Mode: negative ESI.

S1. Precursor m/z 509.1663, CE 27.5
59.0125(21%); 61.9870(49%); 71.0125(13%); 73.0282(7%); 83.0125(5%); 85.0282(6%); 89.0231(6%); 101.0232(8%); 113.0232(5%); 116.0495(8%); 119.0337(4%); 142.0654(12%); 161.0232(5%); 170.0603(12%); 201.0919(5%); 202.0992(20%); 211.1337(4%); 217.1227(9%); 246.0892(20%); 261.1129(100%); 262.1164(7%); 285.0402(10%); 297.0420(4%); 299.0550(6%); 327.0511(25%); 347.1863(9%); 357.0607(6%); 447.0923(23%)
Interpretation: The ion is C24H29O12-. Confidence 0.99.
Peak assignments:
  201.0919: C13H13O2-
  202.0992: C13H14O2-•
  211.1337: C12H19O3-
  217.1227: C14H17O2-
  246.0892: C14H14O4-•
  261.1129: C15H17O4-
  285.0402: C15H9O6-
  347.1863: C20H27O5-
  447.0923: C21H19O11- (C3H10O lost)

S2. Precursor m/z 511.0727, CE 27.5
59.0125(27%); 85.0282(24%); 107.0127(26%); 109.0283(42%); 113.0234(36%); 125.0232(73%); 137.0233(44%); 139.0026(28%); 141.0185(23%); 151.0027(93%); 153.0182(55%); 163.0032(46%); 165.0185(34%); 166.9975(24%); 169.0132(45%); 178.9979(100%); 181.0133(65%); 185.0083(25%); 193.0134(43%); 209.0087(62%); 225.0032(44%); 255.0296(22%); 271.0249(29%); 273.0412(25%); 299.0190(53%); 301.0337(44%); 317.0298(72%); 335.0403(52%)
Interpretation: C21H19O15-; most likely C21H20O15 as [M-H]-. No structure assigned. Confidence 0.99.
Peak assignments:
  141.0185: C6H5O4-
  165.0185: C8H5O4-
  185.0083: C7H5O6-
  193.0134: C9H5O5-
  209.0087: C9H5O6-
  225.0032: C9H5O7-
  273.0412: C14H9O6-
  317.0298: C15H9O8-
  335.0403: C15H11O9-

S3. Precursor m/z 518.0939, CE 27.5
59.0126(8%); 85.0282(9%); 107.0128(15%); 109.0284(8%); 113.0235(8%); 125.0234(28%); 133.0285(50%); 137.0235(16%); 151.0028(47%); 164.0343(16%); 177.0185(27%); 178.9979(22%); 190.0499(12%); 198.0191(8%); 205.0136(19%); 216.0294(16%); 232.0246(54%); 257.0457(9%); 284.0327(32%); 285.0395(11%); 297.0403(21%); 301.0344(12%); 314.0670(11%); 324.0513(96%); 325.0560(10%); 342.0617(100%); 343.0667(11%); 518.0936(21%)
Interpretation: C23H20NO13-; most likely C23H21NO13 as [M-H]-. No structure assigned. Class: Flavonoids. Confidence 0.99.
Peak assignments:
  137.0235: C7H5O3-
  177.0185: C9H5O4-
  216.0294: C11H6NO4-
  232.0246: C11H6NO5-
  257.0457: C14H9O5-
  284.0327: C15H8O6-•
  297.0403: C16H9O6-
  314.0670: C16H12NO6-
  324.0513: C17H10NO6-
  342.0617: C17H12NO7-
  518.0936: C23H20NO13- precursor

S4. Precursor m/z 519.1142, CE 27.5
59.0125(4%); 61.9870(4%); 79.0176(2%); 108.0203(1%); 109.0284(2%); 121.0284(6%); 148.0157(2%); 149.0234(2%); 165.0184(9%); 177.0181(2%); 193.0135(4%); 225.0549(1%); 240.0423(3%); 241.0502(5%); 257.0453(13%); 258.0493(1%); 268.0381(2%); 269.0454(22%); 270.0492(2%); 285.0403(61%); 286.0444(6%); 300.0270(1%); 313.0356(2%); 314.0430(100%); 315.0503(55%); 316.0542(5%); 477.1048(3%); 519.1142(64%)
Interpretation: Level 3: related to the [M-H]- ion of Quercetin-3-O-glucosyl-6''-acetate, CC(=O)OCC1OC(Oc2c(-c3ccc(O)c(O)c3)oc3cc(O)cc(O)c3c2=O)C(O)C(O)C1O, with +CH2 (+14.0157 Da). Formula C24H24O13, [M-H]-. The link is tentative. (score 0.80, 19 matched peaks).
Peak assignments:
  193.0135: C9H5O5-
  225.0549: C14H9O3-
  241.0502: C14H9O4-
  257.0453: C14H9O5-
  269.0454: C15H9O5-
  285.0403: C15H9O6-
  313.0356: C16H9O7-
  314.0430: C16H10O7-•
  315.0503: C16H11O7-
  519.1142: C24H23O13- precursor

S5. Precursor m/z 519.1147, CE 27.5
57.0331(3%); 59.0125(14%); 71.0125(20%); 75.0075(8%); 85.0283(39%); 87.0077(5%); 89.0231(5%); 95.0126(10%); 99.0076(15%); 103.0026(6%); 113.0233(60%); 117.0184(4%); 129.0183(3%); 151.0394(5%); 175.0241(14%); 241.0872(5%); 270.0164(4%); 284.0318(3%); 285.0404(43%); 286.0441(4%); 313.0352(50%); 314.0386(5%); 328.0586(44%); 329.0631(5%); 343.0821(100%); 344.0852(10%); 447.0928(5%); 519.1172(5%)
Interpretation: C24H23O13-; most likely C24H24O13 as [M-H]-. No structure assigned. Class: Flavonoids. Confidence 0.98.
Peak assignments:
  151.0394: C8H7O3-
  175.0241: C6H7O6-
  241.0872: C15H13O3-
  285.0404: C15H9O6-
  313.0352: C16H9O7-
  328.0586: C17H12O7-•
  343.0821: C18H15O7-
  447.0928: C21H19O11- (C3H4O2 lost)
  519.1172: C24H23O13- precursor

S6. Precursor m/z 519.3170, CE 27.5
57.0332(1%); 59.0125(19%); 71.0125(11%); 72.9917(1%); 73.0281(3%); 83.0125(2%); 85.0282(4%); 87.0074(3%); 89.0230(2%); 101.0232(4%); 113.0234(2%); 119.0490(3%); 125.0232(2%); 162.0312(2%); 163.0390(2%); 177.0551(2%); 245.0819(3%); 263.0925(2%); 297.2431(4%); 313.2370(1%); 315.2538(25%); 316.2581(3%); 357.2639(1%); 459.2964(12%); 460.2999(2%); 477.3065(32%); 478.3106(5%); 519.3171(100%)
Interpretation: The ion is C26H47O10-. Confidence 1.00.
Peak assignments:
  177.0551: C10H9O3-
  245.0819: C14H13O4-
  263.0925: C14H15O5-
  297.2431: C18H33O3-
  315.2538: C18H35O4-
  459.2964: C24H43O8- (C2H4O2 lost)
  477.3065: C24H45O9- (C2H2O lost)
  519.3171: C26H47O10- precursor

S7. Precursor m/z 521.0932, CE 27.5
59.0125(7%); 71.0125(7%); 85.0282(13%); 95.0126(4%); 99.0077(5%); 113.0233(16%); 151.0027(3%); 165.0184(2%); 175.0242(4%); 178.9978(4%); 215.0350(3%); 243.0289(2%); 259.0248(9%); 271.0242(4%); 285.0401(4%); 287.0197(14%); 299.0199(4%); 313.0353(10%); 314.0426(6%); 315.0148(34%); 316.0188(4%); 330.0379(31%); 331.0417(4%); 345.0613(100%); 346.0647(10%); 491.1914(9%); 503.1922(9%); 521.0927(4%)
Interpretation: C23H21O14-; most likely C23H22O14 as [M-H]-. No structure assigned. Class: Flavonoids. Confidence 0.98.
Candidates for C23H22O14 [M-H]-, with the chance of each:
  0.11 Syringetin 3-glucuronide, COc1cc(-c2oc3cc(O)cc(O)c3c(=O)c2OC2OC(C(=O)O)C(O)C(O)C2O)cc(OC)c1O
  0.03 Spinatoside, COc1c(O)cc2oc(-c3ccc(OC4OC(C(=O)O)C(O)C(O)C4O)c(O)c3)c(OC)c(=O)c2c1O
  0.86 something else
Peak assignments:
  259.0248: C13H7O6-
  285.0401: C15H9O6-
  313.0353: C16H9O7-
  330.0379: C16H10O8-•
  345.0613: C17H13O8-
  521.0927: C23H21O14- precursor

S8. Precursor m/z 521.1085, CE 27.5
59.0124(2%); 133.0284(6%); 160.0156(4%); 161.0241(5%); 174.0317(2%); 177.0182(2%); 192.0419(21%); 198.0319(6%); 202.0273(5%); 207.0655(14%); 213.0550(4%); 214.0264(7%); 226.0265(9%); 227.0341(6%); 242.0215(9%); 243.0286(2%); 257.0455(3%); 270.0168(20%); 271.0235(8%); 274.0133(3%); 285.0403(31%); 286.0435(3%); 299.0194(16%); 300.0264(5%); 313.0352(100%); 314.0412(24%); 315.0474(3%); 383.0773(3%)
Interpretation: C27H21O11-; most likely C27H22O11 as [M-H]-. No structure assigned. Confidence 0.94.
Peak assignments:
  161.0241: C9H5O3-
  192.0419: C10H8O4-•
  207.0655: C11H11O4-
  213.0550: C13H9O3-
  285.0403: C15H9O6-
  313.0352: C16H9O7-

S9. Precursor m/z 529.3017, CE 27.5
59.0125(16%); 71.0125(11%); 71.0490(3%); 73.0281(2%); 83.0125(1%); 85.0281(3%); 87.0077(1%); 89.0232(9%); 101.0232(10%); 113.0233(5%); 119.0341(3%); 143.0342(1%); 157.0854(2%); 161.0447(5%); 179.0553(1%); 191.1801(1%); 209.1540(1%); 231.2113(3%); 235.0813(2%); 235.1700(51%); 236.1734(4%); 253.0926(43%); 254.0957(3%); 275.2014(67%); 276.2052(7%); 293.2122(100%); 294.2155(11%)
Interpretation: The ion is C27H45O10-. Class: Fatty Acyls. Confidence 0.98.
Peak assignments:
  161.0447: C6H9O5-
  235.1700: C15H23O2-
  253.0926: C9H17O8-
  275.2014: C18H27O2-
  293.2122: C18H29O3-

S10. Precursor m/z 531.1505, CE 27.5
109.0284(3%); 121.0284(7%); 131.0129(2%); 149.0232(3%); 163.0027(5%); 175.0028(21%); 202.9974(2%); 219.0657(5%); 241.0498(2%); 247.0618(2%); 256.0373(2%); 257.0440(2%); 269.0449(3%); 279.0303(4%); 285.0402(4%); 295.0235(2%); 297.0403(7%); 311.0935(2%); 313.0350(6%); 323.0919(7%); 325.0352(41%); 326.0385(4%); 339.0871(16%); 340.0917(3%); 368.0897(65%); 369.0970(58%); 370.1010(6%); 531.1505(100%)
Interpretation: C26H27O12-; most likely C26H28O12 as [M-H]-. No structure assigned. Class: Flavonoids. Confidence 1.00.
Candidates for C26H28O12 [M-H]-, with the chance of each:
  0.10 CC(C)=CCc1c(O)cc(O)c2c(=O)c(OC3OC(CO)C(O)C(O)C3O)c(-c3ccc(O)c(O)c3)oc12 (in silico)
  0.05 CC(C)=CCc1c(O)cc2oc(-c3ccc(O)c(O)c3)c(OC3OC(CO)C(O)C(O)C3O)c(=O)c2c1O (in silico)
  0.85 something else
Peak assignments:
  219.0657: C12H11O4-
  269.0449: C15H9O5-
  285.0402: C15H9O6-
  297.0403: C16H9O6-
  313.0350: C16H9O7-
  323.0919: C19H15O5-
  325.0352: C17H9O7-
  339.0871: C19H15O6-
  368.0897: C20H16O7-•
  369.0970: C20H17O7-
  531.1505: C26H27O12- precursor

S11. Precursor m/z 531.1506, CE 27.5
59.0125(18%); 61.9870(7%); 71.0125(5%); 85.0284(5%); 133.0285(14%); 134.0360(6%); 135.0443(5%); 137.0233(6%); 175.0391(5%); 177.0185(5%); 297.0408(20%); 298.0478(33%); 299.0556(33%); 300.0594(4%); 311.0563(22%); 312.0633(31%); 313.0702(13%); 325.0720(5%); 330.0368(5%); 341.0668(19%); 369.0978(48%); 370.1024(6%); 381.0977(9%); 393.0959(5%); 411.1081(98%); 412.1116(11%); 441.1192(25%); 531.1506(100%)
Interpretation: C26H27O12-; most likely C26H28O12 as [M-H]-. No structure assigned. Confidence 0.97.
Peak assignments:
  135.0443: C8H7O2-
  177.0185: C9H5O4-
  297.0408: C16H9O6-
  298.0478: C16H10O6-•
  299.0556: C16H11O6-
  311.0563: C17H11O6-
  312.0633: C17H12O6-•
  325.0720: C18H13O6-
  341.0668: C18H13O7-
  369.0978: C20H17O7-
  381.0977: C21H17O7-
  411.1081: C22H19O8-
  441.1192: C23H21O9- (C3H6O3 lost)
  531.1506: C26H27O12- precursor

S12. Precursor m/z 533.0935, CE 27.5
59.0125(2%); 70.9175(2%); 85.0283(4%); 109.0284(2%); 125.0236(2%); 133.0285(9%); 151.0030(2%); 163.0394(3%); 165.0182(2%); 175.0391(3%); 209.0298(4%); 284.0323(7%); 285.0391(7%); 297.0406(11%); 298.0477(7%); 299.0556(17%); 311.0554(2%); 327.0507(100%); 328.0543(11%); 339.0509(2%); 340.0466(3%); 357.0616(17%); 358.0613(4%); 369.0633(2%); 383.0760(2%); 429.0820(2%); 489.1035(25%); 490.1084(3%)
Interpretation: C24H21O14-; most likely C24H22O14 as [M-H]-. No structure assigned. Confidence 0.99.
Candidates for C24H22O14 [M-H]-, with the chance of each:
  0.12 O=C(O)CC(=O)OCC1OC(c2c(O)cc3oc(-c4ccc(O)c(O)c4)cc(=O)c3c2O)C(O)C(O)C1O
  0.11 O=C(O)CC(=O)OCC1OC(c2c(O)cc(O)c3c(=O)cc(-c4ccc(O)c(O)c4)oc23)C(O)C(O)C1O (in silico)
  0.03 O=C(O)CC(=O)OC1C(c2c(O)cc(O)c3c(=O)cc(-c4ccc(O)c(O)c4)oc23)OC(CO)C(O)C1O
  0.74 something else
Peak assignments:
  297.0406: C16H9O6-
  299.0556: C16H11O6-
  327.0507: C17H11O7-
  357.0616: C18H13O8-
  489.1035: C23H21O12- (CO2 lost)

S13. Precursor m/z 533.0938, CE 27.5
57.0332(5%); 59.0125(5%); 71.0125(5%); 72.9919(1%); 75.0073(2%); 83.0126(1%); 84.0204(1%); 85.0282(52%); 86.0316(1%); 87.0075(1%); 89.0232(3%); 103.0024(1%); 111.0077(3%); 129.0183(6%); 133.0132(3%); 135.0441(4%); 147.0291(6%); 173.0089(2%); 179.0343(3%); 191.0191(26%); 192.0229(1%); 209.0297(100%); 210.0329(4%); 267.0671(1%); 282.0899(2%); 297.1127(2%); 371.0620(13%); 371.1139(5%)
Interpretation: C24H21O14-; most likely C24H22O14 as [M-H]-. No structure assigned. Confidence 0.99.
Peak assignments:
  147.0291: C5H7O5-
  191.0191: C6H7O7-
  209.0297: C6H9O8-
  371.0620: C15H15O11-
  371.1139: C20H19O7-

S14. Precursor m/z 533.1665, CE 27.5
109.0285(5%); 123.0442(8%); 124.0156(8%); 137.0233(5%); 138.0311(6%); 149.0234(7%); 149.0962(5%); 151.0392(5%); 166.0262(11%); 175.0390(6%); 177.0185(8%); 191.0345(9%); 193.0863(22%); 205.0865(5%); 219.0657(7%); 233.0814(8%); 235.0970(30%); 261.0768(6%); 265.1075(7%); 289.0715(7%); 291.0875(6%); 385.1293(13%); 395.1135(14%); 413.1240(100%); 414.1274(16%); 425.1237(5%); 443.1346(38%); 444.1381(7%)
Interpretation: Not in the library, but it fragments like Ulmoside A (O=C1c2c(cc(O)c(C3OC(CO)C(O)C(O)C3O)c2O)OC(c2ccc(O)c(O)c2)C1O) offset by +68.0626 = +C5H8. Ion C26H29O12-, neutral C26H30O12. The formula is firmer than the structure.
Peak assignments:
  151.0392: C8H7O3-
  177.0185: C9H5O4-
  191.0345: C10H7O4-
  193.0863: C11H13O3-
  205.0865: C12H13O3-
  219.0657: C12H11O4-
  233.0814: C13H13O4-
  235.0970: C13H15O4-
  261.0768: C14H13O5-
  265.1075: C14H17O5-
  289.0715: C15H13O6-
  291.0875: C15H15O6-
  385.1293: C21H21O7-
  395.1135: C22H19O7-
  413.1240: C22H21O8-
  425.1237: C23H21O8-
  443.1346: C23H23O9- (C3H6O3 lost)

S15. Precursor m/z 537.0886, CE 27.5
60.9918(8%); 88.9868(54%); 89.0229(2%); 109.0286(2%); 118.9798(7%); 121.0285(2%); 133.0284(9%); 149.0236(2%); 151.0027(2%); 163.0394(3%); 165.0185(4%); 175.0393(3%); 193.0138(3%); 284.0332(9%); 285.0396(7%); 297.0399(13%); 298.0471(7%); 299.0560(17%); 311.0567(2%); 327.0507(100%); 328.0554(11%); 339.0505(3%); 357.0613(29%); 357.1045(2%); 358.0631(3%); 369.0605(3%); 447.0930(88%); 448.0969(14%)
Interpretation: The ion is C23H21O15-. Confidence 0.99.
Peak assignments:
  285.0396: C15H9O6-
  297.0399: C16H9O6-
  299.0560: C16H11O6-
  327.0507: C17H11O7-
  357.0613: C18H13O8-
  447.0930: C21H19O11- (C2H2O4 lost)

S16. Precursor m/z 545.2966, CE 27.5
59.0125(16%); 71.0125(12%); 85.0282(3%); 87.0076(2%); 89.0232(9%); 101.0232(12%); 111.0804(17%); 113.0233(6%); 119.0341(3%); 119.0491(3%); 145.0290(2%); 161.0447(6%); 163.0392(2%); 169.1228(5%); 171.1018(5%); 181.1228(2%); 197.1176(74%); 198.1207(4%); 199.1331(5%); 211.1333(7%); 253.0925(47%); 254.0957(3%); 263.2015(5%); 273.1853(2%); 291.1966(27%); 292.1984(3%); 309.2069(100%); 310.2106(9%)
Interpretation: The ion is C27H45O11-. Confidence 0.96.
Peak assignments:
  161.0447: C6H9O5-
  169.1228: C10H17O2-
  171.1018: C9H15O3-
  197.1176: C11H17O3-
  211.1333: C12H19O3-
  253.0925: C9H17O8-
  263.2015: C17H27O2-
  291.1966: C18H27O3-
  309.2069: C18H29O4-

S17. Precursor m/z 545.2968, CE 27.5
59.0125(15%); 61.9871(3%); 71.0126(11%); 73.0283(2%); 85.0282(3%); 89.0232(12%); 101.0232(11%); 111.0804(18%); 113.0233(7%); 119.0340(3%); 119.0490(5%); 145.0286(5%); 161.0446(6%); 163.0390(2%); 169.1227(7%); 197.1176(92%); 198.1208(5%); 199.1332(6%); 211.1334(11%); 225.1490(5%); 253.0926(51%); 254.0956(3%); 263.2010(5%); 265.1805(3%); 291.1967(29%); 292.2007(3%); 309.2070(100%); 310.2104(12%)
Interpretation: The ion is C27H45O11-. Confidence 0.96.
Peak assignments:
  145.0286: C9H5O2-
  161.0446: C6H9O5-
  169.1227: C10H17O2-
  197.1176: C11H17O3-
  199.1332: C11H19O3-
  211.1334: C12H19O3-
  225.1490: C13H21O3-
  253.0926: C9H17O8-
  263.2010: C17H27O2-
  291.1967: C18H27O3-
  309.2070: C18H29O4-

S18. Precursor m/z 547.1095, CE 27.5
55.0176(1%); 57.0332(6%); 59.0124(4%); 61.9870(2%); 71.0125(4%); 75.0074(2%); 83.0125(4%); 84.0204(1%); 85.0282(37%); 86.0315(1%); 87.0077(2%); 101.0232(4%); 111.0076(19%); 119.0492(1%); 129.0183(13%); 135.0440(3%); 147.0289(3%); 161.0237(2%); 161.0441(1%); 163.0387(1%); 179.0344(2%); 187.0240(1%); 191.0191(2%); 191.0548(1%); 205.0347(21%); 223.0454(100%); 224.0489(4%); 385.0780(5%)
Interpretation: C25H23O14-; most likely C25H24O14 as [M-H]-. No structure assigned. Class: Organooxygen compounds. Confidence 1.00.
Peak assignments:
  205.0347: C7H9O7-
  223.0454: C7H11O8-
  385.0780: C16H17O11-

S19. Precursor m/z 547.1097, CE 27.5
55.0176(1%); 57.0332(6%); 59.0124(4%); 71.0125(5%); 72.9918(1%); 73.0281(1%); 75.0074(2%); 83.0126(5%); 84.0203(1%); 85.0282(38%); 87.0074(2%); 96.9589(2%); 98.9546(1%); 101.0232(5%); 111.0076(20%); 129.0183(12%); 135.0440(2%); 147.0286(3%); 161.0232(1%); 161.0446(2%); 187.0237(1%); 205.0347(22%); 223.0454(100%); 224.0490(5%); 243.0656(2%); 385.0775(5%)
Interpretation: C25H23O14-; most likely C25H24O14 as [M-H]-. No structure assigned. Class: Organooxygen compounds. Confidence 1.00.
Peak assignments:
  205.0347: C7H9O7-
  223.0454: C7H11O8-
  385.0775: C16H17O11-

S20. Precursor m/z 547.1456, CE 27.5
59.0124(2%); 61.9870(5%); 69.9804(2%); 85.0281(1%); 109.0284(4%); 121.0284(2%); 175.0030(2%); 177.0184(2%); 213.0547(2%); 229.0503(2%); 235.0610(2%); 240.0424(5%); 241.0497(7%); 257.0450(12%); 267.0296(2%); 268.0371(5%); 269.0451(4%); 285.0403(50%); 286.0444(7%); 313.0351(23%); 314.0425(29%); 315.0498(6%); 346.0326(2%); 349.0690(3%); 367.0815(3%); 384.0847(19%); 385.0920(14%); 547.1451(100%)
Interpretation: C26H27O13-; most likely C26H28O13 as [M-H]-. No structure assigned. Confidence 1.00.
Peak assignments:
  235.0610: C12H11O5-
  257.0450: C14H9O5-
  268.0371: C15H8O5-•
  269.0451: C15H9O5-
  285.0403: C15H9O6-
  313.0351: C16H9O7-
  314.0425: C16H10O7-•
  367.0815: C20H15O7-
  384.0847: C20H16O8-•
  385.0920: C20H17O8-
  547.1451: C26H27O13- precursor

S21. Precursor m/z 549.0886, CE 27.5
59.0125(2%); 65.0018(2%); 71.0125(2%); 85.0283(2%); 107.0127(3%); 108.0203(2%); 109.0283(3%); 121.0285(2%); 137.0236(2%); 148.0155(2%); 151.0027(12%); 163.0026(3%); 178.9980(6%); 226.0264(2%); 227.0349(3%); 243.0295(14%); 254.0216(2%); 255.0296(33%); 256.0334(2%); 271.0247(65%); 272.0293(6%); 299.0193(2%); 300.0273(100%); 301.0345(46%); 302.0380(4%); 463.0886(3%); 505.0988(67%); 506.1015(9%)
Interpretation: C24H21O15-; most likely C24H22O15 as [M-H]-. No structure assigned. Class: Flavonoids. Confidence 0.99.
Candidates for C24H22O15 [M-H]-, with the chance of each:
  0.30 Quercetin 3-O-malonylglucoside, O=C(O)CC(=O)OCC1OC(Oc2c(-c3ccc(O)c(O)c3)oc3cc(O)cc(O)c3c2=O)C(O)C(O)C1O
  0.08 O=C(O)CC(=O)OC1C(Oc2c(-c3ccc(O)c(O)c3)oc3cc(O)cc(O)c3c2=O)OC(CO)C(O)C1O
  0.06 O=C(O)CC(=O)OC1C(O)C(CO)OC(Oc2c(-c3ccc(O)c(O)c3)oc3cc(O)cc(O)c3c2=O)C1O
  0.56 something else
Peak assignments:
  243.0295: C13H7O5-
  300.0273: C15H8O7-•
  301.0345: C15H9O7-
  505.0988: C23H21O13- (CO2 lost)

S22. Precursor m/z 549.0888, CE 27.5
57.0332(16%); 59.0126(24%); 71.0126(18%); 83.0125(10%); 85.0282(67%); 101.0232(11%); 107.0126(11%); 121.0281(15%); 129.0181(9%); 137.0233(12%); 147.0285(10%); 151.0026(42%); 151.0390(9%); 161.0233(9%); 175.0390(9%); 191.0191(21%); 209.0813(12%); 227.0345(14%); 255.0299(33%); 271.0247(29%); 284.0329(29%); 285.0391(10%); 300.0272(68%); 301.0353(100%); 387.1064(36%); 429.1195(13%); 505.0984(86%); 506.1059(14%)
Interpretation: C24H21O15-; most likely C24H22O15 as [M-H]-. No structure assigned. Class: Flavonoids. Confidence 0.92.
Candidates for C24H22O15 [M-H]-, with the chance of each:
  0.10 Quercetin 3-O-malonylglucoside, O=C(O)CC(=O)OCC1OC(Oc2c(-c3ccc(O)c(O)c3)oc3cc(O)cc(O)c3c2=O)C(O)C(O)C1O
  0.04 O=C(O)CC(=O)OC1C(Oc2c(-c3ccc(O)c(O)c3)oc3cc(O)cc(O)c3c2=O)OC(CO)C(O)C1O
  0.03 O=C(O)CC(=O)OC1C(O)C(CO)OC(Oc2c(-c3ccc(O)c(O)c3)oc3cc(O)cc(O)c3c2=O)C1O
  0.83 something else
Peak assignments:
  191.0191: C6H7O7-
  209.0813: C11H13O4-
  227.0345: C13H7O4-
  284.0329: C15H8O6-•
  300.0272: C15H8O7-•
  301.0353: C15H9O7-
  505.0984: C23H21O13- (CO2 lost)

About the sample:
Organism listed for the study: Cyperus rotundus
MS platform: Q Exactive
Data set: Reference metabolome of Cyperus rotundus, several tissues, redundant spectra removed
